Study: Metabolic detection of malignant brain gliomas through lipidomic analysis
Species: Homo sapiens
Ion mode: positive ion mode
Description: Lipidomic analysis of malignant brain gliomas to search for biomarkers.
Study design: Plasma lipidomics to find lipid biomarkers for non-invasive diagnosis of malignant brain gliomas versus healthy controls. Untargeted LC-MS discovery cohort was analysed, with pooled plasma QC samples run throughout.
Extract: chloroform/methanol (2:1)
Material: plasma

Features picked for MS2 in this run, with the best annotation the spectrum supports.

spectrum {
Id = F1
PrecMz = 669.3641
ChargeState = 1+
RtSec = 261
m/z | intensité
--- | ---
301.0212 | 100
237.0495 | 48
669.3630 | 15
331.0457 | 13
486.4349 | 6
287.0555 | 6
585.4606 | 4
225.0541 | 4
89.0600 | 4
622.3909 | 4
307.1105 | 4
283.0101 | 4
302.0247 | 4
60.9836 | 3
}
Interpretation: No annotation.

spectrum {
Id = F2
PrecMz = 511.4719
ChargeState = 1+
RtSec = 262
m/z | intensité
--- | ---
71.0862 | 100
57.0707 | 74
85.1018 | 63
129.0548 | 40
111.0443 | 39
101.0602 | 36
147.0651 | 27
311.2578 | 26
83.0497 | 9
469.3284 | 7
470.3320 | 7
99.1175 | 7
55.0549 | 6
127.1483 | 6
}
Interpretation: Composition C32H63O4+; not identified further. Class: Fatty Acyls.
Assigned peaks: 311.2578 C19H35O3+ | 147.0651 C6H11O4+ | 129.0548 C6H9O3+ | 127.1483 C9H19+ | 111.0443 C6H7O2+ | 101.0602 C5H9O2+ | 99.1175 C7H15+ | 85.1018 C6H13+ | 83.0497 C5H7O+ | 71.0862 C5H11+ | 57.0707 C4H9+ | 55.0549 C4H7+

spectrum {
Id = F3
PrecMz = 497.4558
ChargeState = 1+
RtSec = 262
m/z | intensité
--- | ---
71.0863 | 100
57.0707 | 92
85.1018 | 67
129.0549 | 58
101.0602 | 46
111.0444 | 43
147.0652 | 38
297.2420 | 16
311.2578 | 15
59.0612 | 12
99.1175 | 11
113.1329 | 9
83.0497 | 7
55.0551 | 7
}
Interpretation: Composition C31H61O4+; not identified further. Class: Fatty Acyls.
Assigned peaks: 311.2578 C19H35O3+ (C12H26O lost) | 297.2420 C18H33O3+ | 147.0652 C6H11O4+ | 129.0549 C6H9O3+ | 113.1329 C8H17+ | 111.0444 C6H7O2+ | 101.0602 C5H9O2+ | 99.1175 C7H15+ | 85.1018 C6H13+ | 83.0497 C5H7O+ | 71.0863 C5H11+ | 57.0707 C4H9+ | 55.0551 C4H7+

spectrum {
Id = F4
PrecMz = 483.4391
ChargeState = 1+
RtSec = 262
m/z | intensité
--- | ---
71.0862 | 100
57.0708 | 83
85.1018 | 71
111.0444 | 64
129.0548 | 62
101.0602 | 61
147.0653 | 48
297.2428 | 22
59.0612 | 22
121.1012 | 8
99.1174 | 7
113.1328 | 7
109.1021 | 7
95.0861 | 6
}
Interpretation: Likely formula C30H58O4 ([M+H]+, ion C30H59O4+). Class: Fatty Acyls.
Assigned peaks: 297.2428 C18H33O3+ (C12H26O lost) | 147.0653 C6H11O4+ | 129.0548 C6H9O3+ | 121.1012 C9H13+ | 113.1328 C8H17+ | 111.0444 C6H7O2+ | 109.1021 C8H13+ | 101.0602 C5H9O2+ | 99.1174 C7H15+ | 95.0861 C7H11+ | 85.1018 C6H13+ | 71.0862 C5H11+ | 57.0708 C4H9+
Possible structures for C30H58O4 [M+H]+ (probability): bis(10-methylundecyl) hexanedioate, CC(C)CCCCCCCCCOC(=O)CCCCC(=O)OCCCCCCCCCC(C)C: 0.24 | didodecyl hexanedioate, CCCCCCCCCCCCOC(=O)CCCCC(=O)OCCCCCCCCCCCC: 0.09 | bis(2-ethyldecyl) hexanedioate, CCCCCCCCC(CC)COC(=O)CCCCC(=O)OCC(CC)CCCCCCCC: 0.05 | bis(2-butyloctyl) hexanedioate, CCCCCCC(CCCC)COC(=O)CCCCC(=O)OCC(CCCC)CCCCCC: 0.04 | something else: 0.58

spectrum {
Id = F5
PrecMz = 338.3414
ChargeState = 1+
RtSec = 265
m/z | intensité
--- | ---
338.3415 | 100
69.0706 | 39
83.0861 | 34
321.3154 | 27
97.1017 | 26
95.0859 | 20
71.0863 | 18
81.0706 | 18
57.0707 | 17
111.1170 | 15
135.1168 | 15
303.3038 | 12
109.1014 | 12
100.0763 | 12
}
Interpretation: [M+H]+ of FA 22:1 amide, C22H43NO; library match, given at the level the spectrum supports. Compound class: fatty acid amide.
Assigned peaks: 338.3415 precursor | 321.3154 C22H41O+ (NH3 lost) | 135.1168 C10H15+ | 111.1170 C8H15+ | 109.1014 C8H13+ | 100.0763 C5H10NO+ | 97.1017 C7H13+ | 95.0859 C7H11+ | 83.0861 C6H11+ | 81.0706 C6H9+ | 71.0863 C5H11+ | 69.0706 C5H9+ | 57.0707 C4H9+

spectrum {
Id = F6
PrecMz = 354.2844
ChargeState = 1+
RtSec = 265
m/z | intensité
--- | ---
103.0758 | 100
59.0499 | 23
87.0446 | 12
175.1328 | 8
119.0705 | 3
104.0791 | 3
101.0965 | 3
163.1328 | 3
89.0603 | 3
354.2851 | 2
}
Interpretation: Likely formula C17H36O6 ([M+NH4]+, ion C17H40NO6+). Class: Organooxygen compounds.
Assigned peaks: 354.2851 precursor | 175.1328 C9H19O3+ (C8H21NO3 lost) | 103.0758 C5H11O2+ | 87.0446 C4H7O2+ | 59.0499 C3H7O+
Possible structures for C17H36O6 [M+NH4]+ (probability): CCCCOCCOCCOCOCCOCCOCCCC: 0.42 | something else: 0.58

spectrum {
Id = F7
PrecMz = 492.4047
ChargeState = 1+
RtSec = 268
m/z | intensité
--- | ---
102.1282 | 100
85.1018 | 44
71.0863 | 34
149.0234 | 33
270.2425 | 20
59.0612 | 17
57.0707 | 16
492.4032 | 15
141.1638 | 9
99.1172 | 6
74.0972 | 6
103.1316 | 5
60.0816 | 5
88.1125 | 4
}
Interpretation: Composition C30H54NO4+; not identified further. Class: Benzene and substituted derivatives.
Assigned peaks: 492.4032 precursor | 270.2425 C16H32NO2+ | 149.0234 C8H5O3+ | 141.1638 C10H21+ | 99.1172 C7H15+ | 85.1018 C6H13+ | 71.0863 C5H11+ | 57.0707 C4H9+

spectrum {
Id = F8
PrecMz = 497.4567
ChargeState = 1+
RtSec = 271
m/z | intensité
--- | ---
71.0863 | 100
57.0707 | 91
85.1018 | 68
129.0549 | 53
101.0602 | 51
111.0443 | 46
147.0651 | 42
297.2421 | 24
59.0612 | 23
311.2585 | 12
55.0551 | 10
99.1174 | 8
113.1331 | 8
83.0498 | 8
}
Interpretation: Composition C31H61O4+; not identified further. Class: Fatty Acyls.
Assigned peaks: 311.2585 C19H35O3+ (C12H26O lost) | 297.2421 C18H33O3+ | 147.0651 C6H11O4+ | 129.0549 C6H9O3+ | 113.1331 C8H17+ | 111.0443 C6H7O2+ | 101.0602 C5H9O2+ | 99.1174 C7H15+ | 85.1018 C6H13+ | 83.0498 C5H7O+ | 71.0863 C5H11+ | 57.0707 C4H9+ | 55.0551 C4H7+

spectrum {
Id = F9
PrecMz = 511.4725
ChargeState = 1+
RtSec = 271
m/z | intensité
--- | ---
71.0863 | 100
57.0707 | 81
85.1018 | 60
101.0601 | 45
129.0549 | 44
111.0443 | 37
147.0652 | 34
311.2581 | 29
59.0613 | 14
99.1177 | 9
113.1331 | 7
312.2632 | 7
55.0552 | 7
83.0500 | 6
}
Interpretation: Composition C32H63O4+; not identified further. Class: Fatty Acyls.
Assigned peaks: 311.2581 C19H35O3+ | 147.0652 C6H11O4+ | 129.0549 C6H9O3+ | 113.1331 C8H17+ | 111.0443 C6H7O2+ | 101.0601 C5H9O2+ | 99.1177 C7H15+ | 85.1018 C6H13+ | 83.0500 C5H7O+ | 71.0863 C5H11+ | 57.0707 C4H9+ | 55.0552 C4H7+

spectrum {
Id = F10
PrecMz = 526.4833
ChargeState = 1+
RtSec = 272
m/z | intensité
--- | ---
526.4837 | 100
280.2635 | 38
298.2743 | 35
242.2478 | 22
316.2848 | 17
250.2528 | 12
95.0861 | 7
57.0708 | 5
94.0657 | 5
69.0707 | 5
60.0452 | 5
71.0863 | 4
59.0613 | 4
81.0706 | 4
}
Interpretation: Composition C32H64NO4+; not identified further.
Assigned peaks: 526.4837 precursor | 316.2848 C18H38NO3+ | 298.2743 C18H36NO2+ | 280.2635 C18H34NO+ | 250.2528 C17H32N+ | 242.2478 C15H32NO+ | 95.0861 C7H11+ | 94.0657 C6H8N+ | 81.0706 C6H9+ | 71.0863 C5H11+ | 69.0707 C5H9+ | 60.0452 C2H6NO+ | 57.0708 C4H9+

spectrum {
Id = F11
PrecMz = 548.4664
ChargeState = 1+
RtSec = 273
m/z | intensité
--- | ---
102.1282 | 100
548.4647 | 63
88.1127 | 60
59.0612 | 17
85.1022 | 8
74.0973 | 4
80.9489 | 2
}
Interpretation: Composition C32H63NNaO4+; not identified further. Another ion of the same compound would help confirm this.
Assigned peaks: 548.4647 precursor | 102.1282 C6H16N+ | 88.1127 C5H14N+ | 85.1022 C6H13+

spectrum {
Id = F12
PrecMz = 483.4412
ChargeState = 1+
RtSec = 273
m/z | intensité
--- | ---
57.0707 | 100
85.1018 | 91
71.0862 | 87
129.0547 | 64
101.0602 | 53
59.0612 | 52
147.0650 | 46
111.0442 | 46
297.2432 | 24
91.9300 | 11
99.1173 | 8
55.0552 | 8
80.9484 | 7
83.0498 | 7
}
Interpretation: Likely formula C30H58O4 ([M+H]+, ion C30H59O4+). Class: Fatty Acyls.
Assigned peaks: 297.2432 C18H33O3+ (C12H26O lost) | 147.0650 C6H11O4+ | 129.0547 C6H9O3+ | 111.0442 C6H7O2+ | 101.0602 C5H9O2+ | 99.1173 C7H15+ | 85.1018 C6H13+ | 83.0498 C5H7O+ | 71.0862 C5H11+ | 57.0707 C4H9+ | 55.0552 C4H7+
Possible structures for C30H58O4 [M+H]+ (probability): bis(10-methylundecyl) hexanedioate, CC(C)CCCCCCCCCOC(=O)CCCCC(=O)OCCCCCCCCCC(C)C: 0.24 | didodecyl hexanedioate, CCCCCCCCCCCCOC(=O)CCCCC(=O)OCCCCCCCCCCCC: 0.09 | bis(2-ethyldecyl) hexanedioate, CCCCCCCCC(CC)COC(=O)CCCCC(=O)OCC(CC)CCCCCCCC: 0.05 | bis(2-butyloctyl) hexanedioate, CCCCCCC(CCCC)COC(=O)CCCCC(=O)OCC(CCCC)CCCCCC: 0.04 | something else: 0.58
